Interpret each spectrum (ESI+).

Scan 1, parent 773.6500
m/z: 184.0741, int: 100, ann: C5H15NO4P+
m/z: 185.0743, int: 8
m/z: 385.2770, int: 14
m/z: 633.5881, int: 11
m/z: 634.5819, int: 6
Call: Fragments are those of a sphingomyelin. Mass fits SM 39:1;O2, C44H89N2O6P, as [M+H]+. Observed at 8.9 min.

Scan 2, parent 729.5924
m/z: 184.0737, int: 100, ann: C5H15NO4P+
m/z: 185.0791, int: 13
m/z: 339.2945, int: 11
m/z: 365.1071, int: 5
m/z: 367.3223, int: 5
Call: Fragments are those of a sphingomyelin. Mass fits SM 36:2;O2, C41H81N2O6P, as [M+H]+. Observed at 9.0 min.

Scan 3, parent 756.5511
m/z: 157.1014, int: 4, ann: C12H13+
m/z: 184.0739, int: 100, ann: C5H15NO4P+
m/z: 185.0811, int: 5, ann: C9H13O4+
m/z: 337.2736, int: 4, ann: C21H37O3+
m/z: 367.3246, int: 5
m/z: 368.3290, int: 4
m/z: 447.2853, int: 4, ann: C23H44O6P+
m/z: 617.5123, int: 5, ann: C39H69O5+
Call: [M+H]+ of PC 34:3, C42H78NO8P (rule-based lipid annotation). Sum composition; the individual chains are not resolved. Observed at 9.5 min.

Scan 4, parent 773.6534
m/z: 93.0710, int: 6
m/z: 151.1519, int: 6
m/z: 155.1177, int: 6, ann: C8H15N2O+
m/z: 164.0054, int: 13
m/z: 173.1304, int: 9
m/z: 184.0736, int: 100, ann: C5H15NO4P+
m/z: 185.0774, int: 14
m/z: 355.0782, int: 11
m/z: 385.2690, int: 5
m/z: 387.2899, int: 15, ann: C25H39O3+
m/z: 390.3143, int: 6
m/z: 424.7310, int: 6
m/z: 558.4440, int: 5
m/z: 633.5804, int: 41
m/z: 634.5949, int: 9
m/z: 729.4780, int: 7
m/z: 741.1419, int: 5
m/z: 771.6366, int: 5
Call: [M+H]+ of SM 39:1;O2, C44H89N2O6P (rule-based lipid annotation). Observed at 9.5 min.

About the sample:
Organism: Homo sapiens
MS platform: maXis
Material: breast milk
Extract: methanol-water (4:1)
Clinical group: healthy
Method: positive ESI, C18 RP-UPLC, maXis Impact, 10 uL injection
Tags: breast milk, GNPS, SEED CMI
Accession: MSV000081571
